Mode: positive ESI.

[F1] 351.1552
Main peaks [over 20%]:
319.129 [C16H19N2O5+ (CH4O lost)]	351.155 [C17H23N2O6+ (precursor)]
Other peaks [up to 20%]:
275.139 [C15H19N2O3+ (C2H4O3 lost)]	287.103 [C15H15N2O4+ (C2H8O2 lost)]	291.134 [C15H19N2O4+ (C2H4O2 lost)]	292.118 [C15H18NO5+ (C2H5NO lost)]	301.118 [C16H17N2O4+ (CH6O2 lost)]	333.108	333.145 [C17H21N2O5+ (H2O lost)]	334.128 [C17H20NO6+ (NH3 lost)]
Interpretation: Composition C17H23N2O6+; not identified further. It comes off at 3.0 min.

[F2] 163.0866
Main peaks [over 20%]:
163.087 [C9H11N2O+ (precursor)]
Other peaks [up to 20%]:
79.054 [C6H7+ (C3H4N2O lost)]	91.054 [C7H7+ (C2H4N2O lost)]	95.049 [C6H7O+ (C3H4N2 lost)]	118.065 [C8H8N+ (CH3NO lost)]	135.044	135.080	136.076 [C8H10NO+ (HCN lost)]	145.076 [C9H9N2+ (H2O lost)]	148.063 [C8H8N2O+•]
Interpretation: Composition C9H11N2O+; not identified further. It comes off at 3.0 min.

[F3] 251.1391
Main peaks [over 20%]:
120.080 [C8H10N+]	251.138 [C13H19N2O3+ (precursor)]
Other peaks [up to 20%]:
124.075 [C7H10NO+]	177.090 [C11H13O2+ (C2H6N2O lost)]	191.117 [C11H15N2O+ (C2H4O2 lost)]	205.085 [C12H13O3+ (CH6N2 lost)]	206.116 [C12H16NO2+ (CH3NO lost)]	219.112 [C12H15N2O2+ (CH4O lost)]	233.091	233.127 [C13H17N2O2+ (H2O lost)]
Interpretation: Likely formula C13H18N2O3 ([M+H]+, ion C13H19N2O3+). It comes off at 3.1 min.
Ranked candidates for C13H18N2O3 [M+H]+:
  COC(=O)C(C)NC(=O)C(N)Cc1ccccc1 13%
  none of these 87%

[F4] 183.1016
Main peaks [over 20%]:
71.049 [C4H7O+]	99.044 [C5H7O2+ (C5H8O lost)]	113.963	123.080 [C8H11O+ (C2H4O2 lost)]	183.101 [C10H15O3+ (precursor)]
Other peaks [up to 20%]:
95.049 [C6H7O+ (C4H8O2 lost)]	95.085 [C7H11+ (C3H4O3 lost)]	125.060 [C7H9O2+ (C3H6O lost)]	127.075 [C7H11O2+ (C3H4O lost)]	155.107 [C9H15O2+ (CO lost)]
Interpretation: Likely formula C10H14O3 ([M+H]+, ion C10H15O3+). It comes off at 3.1 min.

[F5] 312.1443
Main peaks [over 20%]:
74.023 [C2H4NO2+]	161.096 [C11H13O+]	220.133 [C13H18NO2+ (C2H4O4 lost)]	248.128 [C14H18NO3+ (CH2O2 + H2O lost)]	266.139 [C14H20NO4+ (CH2O2 lost)]	312.144 [C15H22NO6+ (precursor)]
Other peaks [up to 20%]:
95.085 [C7H11+]	193.122 [C12H17O2+]	202.122 [C13H16NO+]	294.133 [C15H20NO5+ (H2O lost)]
Interpretation: Level 2: 3-Pyrrolidineacetic acid, 2-carboxy-4-[(1Z,3E,5R)-5-carboxy-1-methyl-1,3-hexadien-1-yl]-, (2S,3S,4S)- | C15H21NO6 | [M+H]+ | CC(=CC=CC(C)C(=O)O)C1CNC(C(=O)O)C1CC(=O)O. It comes off at 3.1 min.

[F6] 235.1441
Main peaks [over 20%]:
203.118 [C12H15N2O+ (CH4O lost)]	235.144 [C13H19N2O2+ (precursor)]
Other peaks [up to 20%]:
146.084	175.123 [C11H15N2+ (C2H4O2 lost)]	188.094	217.133 [C13H17N2O+ (H2O lost)]
Interpretation: Likely formula C13H18N2O2 ([M+H]+, ion C13H19N2O2+). It comes off at 3.1 min.

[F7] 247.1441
Main peaks [over 20%]:
247.144 [C14H19N2O2+ (precursor)]
Other peaks [up to 20%]:
74.060 [C3H8NO+]	86.096 [C5H12N+]	146.117	159.080 [C11H11O+ (C3H8N2O lost)]	173.096 [C12H13O+ (C2H6N2O lost)]	187.075 [C12H11O2+ (C2H8N2 lost)]	201.091 [C13H13O2+ (CH6N2 lost)]	203.117 [C12H15N2O+ (C2H4O lost)]	229.133 [C14H17N2O+ (H2O lost)]
Interpretation: Composition C14H19N2O2+; not identified further. It comes off at 3.1 min.

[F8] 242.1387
Main peaks [over 20%]:
122.096 [C8H12N+]	182.117 [C10H16NO2+ (C2H4O2 lost)]	242.138 [C12H20NO4+ (precursor)]
Other peaks [up to 20%]:
80.049 [C5H6N+]	88.039 [C3H6NO2+]	95.085 [C7H11+]	100.076 [C5H10NO+]	126.055 [C6H8NO2+]	150.091 [C9H12NO+ (C3H8O3 lost)]	168.102 [C9H14NO2+ (C3H6O2 lost)]
Interpretation: Composition C12H20NO4+; not identified further. It comes off at 3.1 min.

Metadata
Mass spectrometer: Orbitrap Fusion Lumos
Run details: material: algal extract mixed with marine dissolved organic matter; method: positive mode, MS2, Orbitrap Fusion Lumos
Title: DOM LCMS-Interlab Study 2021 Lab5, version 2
